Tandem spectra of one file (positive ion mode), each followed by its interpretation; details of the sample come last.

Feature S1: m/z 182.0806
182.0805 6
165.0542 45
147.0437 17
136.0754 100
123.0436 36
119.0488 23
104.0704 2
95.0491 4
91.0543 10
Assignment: Tyrosine, C9H11NO3, [M+H]+, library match (level 2). SMILES NC(Cc1ccc(O)cc1)C(=O)O. (Carboxylic acids and derivatives).
Annotated peaks: m/z 182.0805 C9H12NO3+ (precursor); m/z 165.0542 C9H9O3+ (loss of NH3); m/z 147.0437 C9H7O2+ (loss of H2O + NH3); m/z 136.0754 C8H10NO+ (loss of CH2O2); m/z 123.0436 C7H7O2+ (loss of C2H5NO); m/z 119.0488 C8H7O+ (loss of CH5NO2); m/z 95.0491 C6H7O+ (loss of C3H5NO2); m/z 91.0543 C7H7+ (loss of C2H5NO3)

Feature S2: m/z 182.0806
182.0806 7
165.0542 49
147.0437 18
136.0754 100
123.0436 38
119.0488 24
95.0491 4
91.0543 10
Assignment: [M+H]+ of Tyrosine (C9H11NO3); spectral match. NC(Cc1ccc(O)cc1)C(=O)O. (Organic acids and derivatives > Carboxylic acids and derivatives).
Annotated peaks: m/z 182.0806 C9H12NO3+ (precursor); m/z 165.0542 C9H9O3+ (loss of NH3); m/z 147.0437 C9H7O2+ (loss of H2O + NH3); m/z 136.0754 C8H10NO+ (loss of CH2O2); m/z 123.0436 C7H7O2+ (loss of C2H5NO); m/z 119.0488 C8H7O+ (loss of CH5NO2); m/z 95.0491 C6H7O+ (loss of C3H5NO2); m/z 91.0543 C7H7+ (loss of C2H5NO3)

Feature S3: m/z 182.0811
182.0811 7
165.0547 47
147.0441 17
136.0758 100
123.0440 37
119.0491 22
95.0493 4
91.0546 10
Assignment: Neutral formula C9H11NO3 ([M+H]+); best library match Tyrosine, SMILES NC(Cc1ccc(O)cc1)C(=O)O. A positional isomer or stereoisomer could give the same spectrum. Compound class: Organic acids and derivatives > Carboxylic acids and derivatives.
Annotated peaks: m/z 182.0811 C9H12NO3+ (precursor); m/z 165.0547 C9H9O3+ (loss of NH3); m/z 147.0441 C9H7O2+ (loss of H2O + NH3); m/z 136.0758 C8H10NO+ (loss of CH2O2); m/z 123.0440 C7H7O2+ (loss of C2H5NO); m/z 119.0491 C8H7O+ (loss of CH5NO2); m/z 95.0493 C6H7O+ (loss of C3H5NO2); m/z 91.0546 C7H7+ (loss of C2H5NO3)

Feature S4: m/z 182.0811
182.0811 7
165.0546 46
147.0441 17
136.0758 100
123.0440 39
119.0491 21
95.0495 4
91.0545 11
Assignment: C9H11NO3, seen as [M+H]+. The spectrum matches Tyrosine, NC(Cc1ccc(O)cc1)C(=O)O (MSI level 2). Belongs to Carboxylic acids and derivatives.
Annotated peaks: m/z 182.0811 C9H12NO3+ (precursor); m/z 165.0546 C9H9O3+ (loss of NH3); m/z 147.0441 C9H7O2+ (loss of H2O + NH3); m/z 136.0758 C8H10NO+ (loss of CH2O2); m/z 123.0440 C7H7O2+ (loss of C2H5NO); m/z 119.0491 C8H7O+ (loss of CH5NO2); m/z 95.0495 C6H7O+ (loss of C3H5NO2); m/z 91.0545 C7H7+ (loss of C2H5NO3)

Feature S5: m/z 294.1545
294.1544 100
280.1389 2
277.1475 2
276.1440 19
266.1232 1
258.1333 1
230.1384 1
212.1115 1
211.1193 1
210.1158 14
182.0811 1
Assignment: Likely formula C12H23NO7 ([M+H]+, ion C12H24NO7+). Confidence 0.91.
Structure candidates for C12H23NO7 [M+H]+, most likely first: 0.20 CC(C)CC(NC(C=O)C(O)C(O)C(O)CO)C(=O)O; 0.80 other
Annotated peaks: m/z 294.1544 C12H24NO7+ (precursor); m/z 280.1389 C11H22NO7+ (loss of CH2); m/z 276.1440 C12H22NO6+ (loss of H2O); m/z 266.1232 C10H20NO7+ (loss of C2H4)

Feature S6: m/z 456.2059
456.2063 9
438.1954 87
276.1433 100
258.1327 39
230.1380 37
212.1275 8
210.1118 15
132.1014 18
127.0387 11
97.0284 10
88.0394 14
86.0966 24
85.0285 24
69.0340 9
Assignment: Likely formula C18H33NO12 ([M+H]+, ion C18H34NO12+). Confidence 0.96.
Structure candidates for C18H33NO12 [M+H]+, most likely first: 0.23 CC(C)CC(NCC1(O)OCC(O)C(OC2OC(CO)C(O)C(O)C2O)C1O)C(=O)O; 0.13 CC(C)CC(NCC1(O)OC(CO)C(OC2OC(CO)C(O)C(O)C2O)C1O)C(=O)O; 0.64 other
Annotated peaks: m/z 456.2063 C18H34NO12+ (precursor); m/z 276.1433 C12H22NO6+; m/z 258.1327 C12H20NO5+; m/z 230.1380 C11H20NO4+; m/z 212.1275 C11H18NO3+; m/z 210.1118 C11H16NO3+; m/z 132.1014 C6H14NO2+; m/z 127.0387 C6H7O3+; m/z 97.0284 C5H5O2+; m/z 88.0394 C3H6NO2+; m/z 86.0966 C5H12N+; m/z 85.0285 C4H5O2+; m/z 69.0340 C4H5O+

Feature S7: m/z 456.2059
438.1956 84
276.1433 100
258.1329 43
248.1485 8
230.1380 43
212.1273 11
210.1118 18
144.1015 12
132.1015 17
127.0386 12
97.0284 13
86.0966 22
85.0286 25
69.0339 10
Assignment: Likely formula C18H33NO12 ([M+H]+, ion C18H34NO12+). Confidence 0.95.
Structure candidates for C18H33NO12 [M+H]+, most likely first: 0.23 CC(C)CC(NCC1(O)OCC(O)C(OC2OC(CO)C(O)C(O)C2O)C1O)C(=O)O; 0.13 CC(C)CC(NCC1(O)OC(CO)C(OC2OC(CO)C(O)C(O)C2O)C1O)C(=O)O; 0.64 other
Annotated peaks: m/z 438.1956 C18H32NO11+ (loss of H2O); m/z 276.1433 C12H22NO6+; m/z 258.1329 C12H20NO5+; m/z 248.1485 C11H22NO5+; m/z 230.1380 C11H20NO4+; m/z 212.1273 C11H18NO3+; m/z 210.1118 C11H16NO3+; m/z 144.1015 C7H14NO2+; m/z 132.1015 C6H14NO2+; m/z 127.0386 C6H7O3+; m/z 97.0284 C5H5O2+; m/z 86.0966 C5H12N+; m/z 85.0286 C4H5O2+; m/z 69.0339 C4H5O+

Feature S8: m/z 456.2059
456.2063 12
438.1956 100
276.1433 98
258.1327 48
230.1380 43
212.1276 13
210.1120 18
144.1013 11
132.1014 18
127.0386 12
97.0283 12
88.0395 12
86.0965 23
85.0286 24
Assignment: Likely formula C18H33NO12 ([M+H]+, ion C18H34NO12+). Confidence 0.96.
Structure candidates for C18H33NO12 [M+H]+, most likely first: 0.23 CC(C)CC(NCC1(O)OCC(O)C(OC2OC(CO)C(O)C(O)C2O)C1O)C(=O)O; 0.13 CC(C)CC(NCC1(O)OC(CO)C(OC2OC(CO)C(O)C(O)C2O)C1O)C(=O)O; 0.64 other
Annotated peaks: m/z 456.2063 C18H34NO12+ (precursor); m/z 438.1956 C18H32NO11+ (loss of H2O); m/z 276.1433 C12H22NO6+; m/z 258.1327 C12H20NO5+; m/z 230.1380 C11H20NO4+; m/z 212.1276 C11H18NO3+; m/z 210.1120 C11H16NO3+; m/z 144.1013 C7H14NO2+; m/z 132.1014 C6H14NO2+; m/z 127.0386 C6H7O3+; m/z 97.0283 C5H5O2+; m/z 88.0395 C3H6NO2+; m/z 86.0965 C5H12N+; m/z 85.0286 C4H5O2+
